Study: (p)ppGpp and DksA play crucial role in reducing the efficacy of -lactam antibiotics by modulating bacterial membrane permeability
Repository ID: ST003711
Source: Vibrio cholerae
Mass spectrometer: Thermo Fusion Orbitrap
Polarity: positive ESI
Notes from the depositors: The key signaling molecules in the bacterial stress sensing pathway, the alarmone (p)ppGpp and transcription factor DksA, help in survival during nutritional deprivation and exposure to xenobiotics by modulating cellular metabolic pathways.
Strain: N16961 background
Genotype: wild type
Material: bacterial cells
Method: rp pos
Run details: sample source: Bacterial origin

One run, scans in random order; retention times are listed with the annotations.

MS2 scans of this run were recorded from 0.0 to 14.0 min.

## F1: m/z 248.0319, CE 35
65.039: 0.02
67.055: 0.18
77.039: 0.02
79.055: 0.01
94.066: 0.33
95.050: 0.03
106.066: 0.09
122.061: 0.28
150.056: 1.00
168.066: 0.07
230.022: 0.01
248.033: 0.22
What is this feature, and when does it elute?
Pyridoxal 5'-phosphate, C8H10NO6P, [M+H]+, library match (level 2). SMILES Cc1ncc(COP(=O)(O)O)c(C=O)c1O. Retention 114 s.
Peak assignments: 65.039 C5H5+; 67.055 C5H7+; 79.055 C6H7+; 94.066 C6H8N+; 95.050 C6H7O+; 106.066 C7H8N+; 122.061 C7H8NO+; 150.056 C8H8NO2+ (*Cc1cnc(C)c(O)c1C=O); 168.066 C8H10NO3+ (*OCc1cnc(C)c(O)c1C=O); 230.022 C8H9NO5P+ (H2O lost); 248.033 precursor

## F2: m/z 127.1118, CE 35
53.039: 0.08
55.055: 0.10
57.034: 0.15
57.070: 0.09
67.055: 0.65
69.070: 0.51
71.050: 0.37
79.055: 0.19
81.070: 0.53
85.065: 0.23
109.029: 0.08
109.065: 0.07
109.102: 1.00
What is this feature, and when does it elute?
Ion C8H15O+, likely [M+H]+ of C8H14O; structure open. Retention 112 s.
Peak assignments: 53.039 C4H5+ (C4H10O lost); 55.055 C4H7+ (C4H8O lost); 57.034 C3H5O+ (C5H10 lost); 57.070 C4H9+ (C4H6O lost); 67.055 C5H7+ (C3H8O lost); 69.070 C5H9+ (C3H6O lost); 71.050 C4H7O+ (C4H8 lost); 79.055 C6H7+ (C2H8O lost); 81.070 C6H9+ (C2H6O lost); 85.065 C5H9O+ (C3H6 lost); 109.102 C8H13+ (H2O lost)

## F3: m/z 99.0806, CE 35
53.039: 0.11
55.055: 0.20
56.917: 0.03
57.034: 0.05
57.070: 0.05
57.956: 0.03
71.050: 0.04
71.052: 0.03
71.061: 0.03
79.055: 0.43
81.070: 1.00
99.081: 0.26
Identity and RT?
Ion C6H11O+, likely [M+H]+ of C6H10O; structure open. Retention 183 s.
Peak assignments: 53.039 C4H5+ (C2H6O lost); 55.055 C4H7+ (C2H4O lost); 57.034 C3H5O+ (C3H6 lost); 57.070 C4H9+ (C2H2O lost); 71.050 C4H7O+ (C2H4 lost); 81.070 C6H9+ (H2O lost); 99.081 precursor
Structure candidates for C6H10O [M+H]+, most likely first: Cyclohexanone, O=C1CCCCC1 21%; 3-methylcyclopentanone, CC1CCC(=O)C1 8%; 4-hexen-3-one, CC=CC(=O)CC 7%; something else 64%

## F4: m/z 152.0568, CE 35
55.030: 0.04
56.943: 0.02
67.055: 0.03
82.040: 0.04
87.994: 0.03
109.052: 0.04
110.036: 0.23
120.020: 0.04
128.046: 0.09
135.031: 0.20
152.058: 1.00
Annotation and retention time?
The ion is C5H6N5O+. Retention 233 s.
Peak assignments: 55.030 C2H3N2+ (C3H3N3O lost); 82.040 C3H4N3+ (C2H2N2O lost); 109.052 C4H5N4+ (HNCO lost); 110.036 C4H4N3O+ (CH2N2 lost); 135.031 C5H3N4O+ (NH3 lost); 152.058 precursor

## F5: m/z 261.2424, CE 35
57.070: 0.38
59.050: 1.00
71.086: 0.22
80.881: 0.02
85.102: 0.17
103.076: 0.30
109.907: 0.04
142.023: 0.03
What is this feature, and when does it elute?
Ion C15H33O3+, likely [M+H]+ of C15H32O3; structure open. Retention 100 s.
Peak assignments: 57.070 C4H9+; 59.050 C3H7O+; 71.086 C5H11+; 85.102 C6H13+; 103.076 C5H11O2+
Structure candidates for C15H32O3 [M+H]+, most likely first: 1-[2-(2-methoxyethoxy)ethoxy]decane, CCCCCCCCCCOCCOCCOC 45%; something else 55%

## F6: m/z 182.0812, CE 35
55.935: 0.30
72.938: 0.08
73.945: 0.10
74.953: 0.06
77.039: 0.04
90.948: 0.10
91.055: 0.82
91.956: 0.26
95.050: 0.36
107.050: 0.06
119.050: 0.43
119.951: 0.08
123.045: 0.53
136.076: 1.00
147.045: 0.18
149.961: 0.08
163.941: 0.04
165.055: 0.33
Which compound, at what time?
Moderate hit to Tyrosine, NC(Cc1ccc(O)cc1)C(=O)O; C9H11NO3 as [M+H]+. The formula is firmer than the structure. Retention 168 s.
Peak assignments: 77.039 C6H5+; 91.055 C7H7+ (C2H5NO3 lost); 95.050 C6H7O+ (C3H5NO2 lost); 107.050 C7H7O+ (C2H5NO2 lost); 119.050 C8H7O+ (CH5NO2 lost); 123.045 C7H7O2+ (C2H5NO lost); 136.076 C8H10NO+ (CH2O2 lost); 147.045 C9H7O2+ (H2O + NH3 lost); 165.055 C9H9O3+ (NH3 lost)

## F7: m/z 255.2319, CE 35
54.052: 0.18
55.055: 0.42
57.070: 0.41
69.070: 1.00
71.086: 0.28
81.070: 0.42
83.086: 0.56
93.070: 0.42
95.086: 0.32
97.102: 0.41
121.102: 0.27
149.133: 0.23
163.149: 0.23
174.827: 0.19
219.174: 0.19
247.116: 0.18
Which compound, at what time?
The ion is C16H31O2+. Retention 160 s.
Peak assignments: 55.055 C4H7+; 57.070 C4H9+; 69.070 C5H9+; 71.086 C5H11+; 81.070 C6H9+; 83.086 C6H11+; 93.070 C7H9+; 95.086 C7H11+; 97.102 C7H13+; 121.102 C9H13+

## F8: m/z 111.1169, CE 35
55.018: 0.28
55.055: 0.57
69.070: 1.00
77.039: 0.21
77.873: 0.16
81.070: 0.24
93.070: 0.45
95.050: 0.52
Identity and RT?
The ion is C8H15+. Retention 237 s.
Peak assignments: 55.055 C4H7+ (C4H8 lost); 69.070 C5H9+ (C3H6 lost); 81.070 C6H9+ (C2H6 lost)

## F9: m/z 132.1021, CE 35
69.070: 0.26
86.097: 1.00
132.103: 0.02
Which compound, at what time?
Ion C6H14NO2+, likely [M+H]+ of C6H13NO2; structure open. Retention 176 s.
Peak assignments: 69.070 C5H9+ (CH5NO2 lost); 86.097 C5H12N+ (CH2O2 lost); 132.103 precursor
Structure candidates for C6H13NO2 [M+H]+, most likely first: Isoleucine, CCC(C)C(N)C(=O)O 22%; Norleucine, CCCCC(N)C(=O)O 7%; something else 71%

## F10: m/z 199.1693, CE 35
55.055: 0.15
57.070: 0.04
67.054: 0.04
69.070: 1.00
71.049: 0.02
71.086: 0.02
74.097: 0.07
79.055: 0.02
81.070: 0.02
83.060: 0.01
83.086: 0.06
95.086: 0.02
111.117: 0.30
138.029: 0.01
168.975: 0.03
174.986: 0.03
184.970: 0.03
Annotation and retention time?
The ion is C12H23O2+. Retention 118 s.
Peak assignments: 55.055 C4H7+; 57.070 C4H9+; 67.054 C5H7+; 69.070 C5H9+; 83.086 C6H11+; 111.117 C8H15+ (C4H8O2 lost)

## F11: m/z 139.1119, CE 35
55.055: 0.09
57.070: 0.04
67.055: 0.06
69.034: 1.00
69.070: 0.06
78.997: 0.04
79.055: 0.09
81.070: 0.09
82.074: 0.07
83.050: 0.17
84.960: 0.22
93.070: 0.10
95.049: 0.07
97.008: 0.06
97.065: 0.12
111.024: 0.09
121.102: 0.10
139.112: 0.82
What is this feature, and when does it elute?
Ion C9H15O+, likely [M+H]+ of C9H14O; structure open. Retention 237 s.
Peak assignments: 55.055 C4H7+ (C5H8O lost); 57.070 C4H9+ (C5H6O lost); 67.055 C5H7+ (C4H8O lost); 69.034 C4H5O+ (C5H10 lost); 69.070 C5H9+ (C4H6O lost); 79.055 C6H7+ (C3H8O lost); 81.070 C6H9+ (C3H6O lost); 83.050 C5H7O+ (C4H8 lost); 93.070 C7H9+ (C2H6O lost); 95.049 C6H7O+ (C3H8 lost); 97.065 C6H9O+ (C3H6 lost); 121.102 C9H13+ (H2O lost); 139.112 precursor
Structure candidates for C9H14O [M+H]+, most likely first: Isophorone, CC1=CC(=O)CC(C)(C)C1 49%; 3,4,5-trimethylcyclohex-2-en-1-one, CC1=CC(=O)CC(C)C1C 9%; 3,5-dimethylcyclohept-2-en-1-one, CC1=CC(=O)CCC(C)C1 5%; 5-ethyl-3-methylcyclohex-2-en-1-one, CCC1CC(=O)C=C(C)C1 5%; something else 32%

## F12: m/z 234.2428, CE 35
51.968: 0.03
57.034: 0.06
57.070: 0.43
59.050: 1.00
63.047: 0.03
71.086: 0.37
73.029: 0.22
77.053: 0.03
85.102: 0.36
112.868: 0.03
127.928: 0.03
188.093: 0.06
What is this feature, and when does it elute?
Ion C13H32NO2+, likely [M+NH4]+ of C13H28O2; structure open. Class: Organooxygen compounds. Retention 91 s.
Peak assignments: 57.034 C3H5O+; 57.070 C4H9+; 59.050 C3H7O+; 71.086 C5H11+; 85.102 C6H13+

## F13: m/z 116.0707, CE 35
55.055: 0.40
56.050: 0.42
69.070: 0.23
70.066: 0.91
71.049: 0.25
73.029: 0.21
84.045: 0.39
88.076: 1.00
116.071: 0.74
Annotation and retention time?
The ion is C5H10NO2+. Retention 108 s.
Peak assignments: 55.055 C4H7+ (CH3NO2 lost); 56.050 C3H6N+ (C2H4O2 lost); 70.066 C4H8N+ (CH2O2 lost); 71.049 C4H7O+ (CH3NO lost); 73.029 C3H5O2+ (C2H5N lost); 84.045 C4H6NO+ (CH4O lost); 88.076 C4H10NO+ (CO lost); 116.071 precursor

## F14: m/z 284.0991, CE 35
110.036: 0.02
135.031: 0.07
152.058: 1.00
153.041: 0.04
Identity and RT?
Ion C10H14N5O5+, likely [M+H]+ of C10H13N5O5; structure open. Retention 231 s.
Peak assignments: 135.031 C5H3N4O+; 152.058 C5H6N5O+; 153.041 C5H5N4O2+
Structure candidates for C10H13N5O5 [M+H]+, most likely first: Guanosine, Nc1nc2c(ncn2C2OC(CO)C(O)C2O)c(=O)[nH]1 43%; something else 57%

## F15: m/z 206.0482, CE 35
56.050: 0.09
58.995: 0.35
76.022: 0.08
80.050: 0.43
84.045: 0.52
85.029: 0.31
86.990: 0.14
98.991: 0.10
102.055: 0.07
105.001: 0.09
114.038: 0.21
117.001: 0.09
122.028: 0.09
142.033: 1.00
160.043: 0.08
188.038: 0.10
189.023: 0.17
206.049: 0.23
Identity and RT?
Ion C7H12NO4S+, likely [M+H]+ of C7H11NO4S; structure open. Retention 136 s.
Peak assignments: 56.050 C3H6N+; 58.995 C2H3S+; 76.022 C2H6NS+; 80.050 C5H6N+; 84.045 C4H6NO+; 85.029 C4H5O2+; 86.990 C3H3OS+; 98.991 C4H3OS+; 102.055 C4H8NO2+; 105.001 C3H5O2S+; 114.038 C5H8NS+ (C2H4O4 lost); 117.001 C4H5O2S+ (C3H7NO2 lost); 122.028 C3H8NO2S+ (C4H4O2 lost); 142.033 C6H8NOS+ (CH2O2 + H2O lost); 160.043 C6H10NO2S+ (CH2O2 lost); 188.038 C7H10NO3S+ (H2O lost); 189.023 C7H9O4S+ (NH3 lost); 206.049 precursor
Structure candidates for C7H11NO4S [M+H]+, most likely first: 4-[[(1R)-1-carboxy-2-sulfanylethyl]amino]but-2-enoic acid, O=C(O)C=CCNC(CS)C(=O)O 17%; O=C(O)CCC1NC(C(=O)O)CS1 (in silico) 13%; 4-[(2R)-2-amino-2-carboxyethyl]sulfanylbut-2-enoic acid, NC(CSCC=CC(=O)O)C(=O)O 4%; something else 66%

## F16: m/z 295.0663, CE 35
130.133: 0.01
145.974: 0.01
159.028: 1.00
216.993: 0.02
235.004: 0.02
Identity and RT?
The ion is C10H8N8NaO2+. This ion alone may not settle the call. Retention 97 s.
Peak assignments: 159.028 C5H4N4NaO+

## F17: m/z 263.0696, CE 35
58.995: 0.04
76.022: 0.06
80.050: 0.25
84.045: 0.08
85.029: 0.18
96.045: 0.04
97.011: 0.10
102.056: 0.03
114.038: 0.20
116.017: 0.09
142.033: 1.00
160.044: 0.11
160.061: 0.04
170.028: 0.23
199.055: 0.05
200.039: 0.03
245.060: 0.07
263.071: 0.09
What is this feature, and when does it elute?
The ion is C9H15N2O5S+. Class: Carboxylic acids and derivatives. Retention 249 s.
Peak assignments: 58.995 C2H3S+; 76.022 C2H6NS+; 80.050 C5H6N+; 84.045 C4H6NO+; 85.029 C4H5O2+; 97.011 C5H5S+; 114.038 C5H8NS+; 116.017 C4H6NOS+; 142.033 C6H8NOS+; 160.044 C6H10NO2S+; 170.028 C7H8NO2S+ (C2H7NO3 lost); 199.055 C8H11N2O2S+ (CH2O2 + H2O lost); 245.060 C9H13N2O4S+ (H2O lost); 263.071 precursor
Structure candidates for C9H16N2O6S [M+H-H2O]+, most likely first: O=C(O)CCC(O)NC(CS)C(=O)NCC(=O)O (in silico) 16%; something else 84%

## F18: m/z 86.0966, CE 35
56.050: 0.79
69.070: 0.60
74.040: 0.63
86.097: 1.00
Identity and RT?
The ion is C5H12N+. May be an in-source fragment. Retention 180 s.
Peak assignments: 56.050 C3H6N+ (C2H6 lost); 69.070 C5H9+ (NH3 lost); 86.097 precursor

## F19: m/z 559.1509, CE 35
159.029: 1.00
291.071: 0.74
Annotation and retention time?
The ion is C20H24N8NaO10+. Retention 234 s.
Peak assignments: 159.029 C5H4N4NaO+; 291.071 C10H12N4NaO5+

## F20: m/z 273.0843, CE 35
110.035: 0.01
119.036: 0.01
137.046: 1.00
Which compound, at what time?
The ion is C10H9N8O2+. Retention 99 s.
Peak assignments: 137.046 C5H5N4O+

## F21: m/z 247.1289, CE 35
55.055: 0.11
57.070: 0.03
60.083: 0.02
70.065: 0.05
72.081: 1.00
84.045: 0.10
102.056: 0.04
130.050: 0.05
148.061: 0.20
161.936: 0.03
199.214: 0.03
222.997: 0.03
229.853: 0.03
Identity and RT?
Putatively Val-Glu (C10H18N2O5, [M+H]+): CC(C)C(N)C(=O)NC(CCC(=O)O)C(=O)O. Retention 239 s.
Peak assignments: 55.055 C4H7+; 72.081 C4H10N+ valine immonium; 84.045 C4H6NO+; 102.056 C4H8NO2+; 130.050 C5H8NO3+; 148.061 C5H10NO4+ (*NC(CCC(=O)O)C(=O)O)

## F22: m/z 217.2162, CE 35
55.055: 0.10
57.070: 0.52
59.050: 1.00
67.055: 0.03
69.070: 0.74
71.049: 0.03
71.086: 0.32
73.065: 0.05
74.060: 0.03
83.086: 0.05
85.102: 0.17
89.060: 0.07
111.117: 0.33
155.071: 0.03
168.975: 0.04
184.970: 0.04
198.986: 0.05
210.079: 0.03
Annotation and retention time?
Ion C13H29O2+, likely [M+H]+ of C13H28O2; structure open. Retention 154 s.
Peak assignments: 55.055 C4H7+; 57.070 C4H9+; 59.050 C3H7O+; 69.070 C5H9+; 71.086 C5H11+; 73.065 C4H9O+; 83.086 C6H11+; 85.102 C6H13+; 111.117 C8H15+

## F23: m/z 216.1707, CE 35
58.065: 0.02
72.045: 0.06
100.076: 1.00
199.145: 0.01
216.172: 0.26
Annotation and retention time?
The ion is C10H22N3O2+. Retention 100 s.
Peak assignments: 72.045 C3H6NO+; 100.076 C5H10NO+; 216.172 precursor

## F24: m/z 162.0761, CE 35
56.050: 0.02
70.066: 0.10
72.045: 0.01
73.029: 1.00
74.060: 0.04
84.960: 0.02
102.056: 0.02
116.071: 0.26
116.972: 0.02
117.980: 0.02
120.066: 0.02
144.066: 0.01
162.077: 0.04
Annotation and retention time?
The ion is C6H12NO4+. Retention 113 s.
Peak assignments: 70.066 C4H8N+ (C2H4O4 lost); 73.029 C3H5O2+ (C3H7NO2 lost); 116.071 C5H10NO2+ (CH2O2 lost); 162.077 precursor
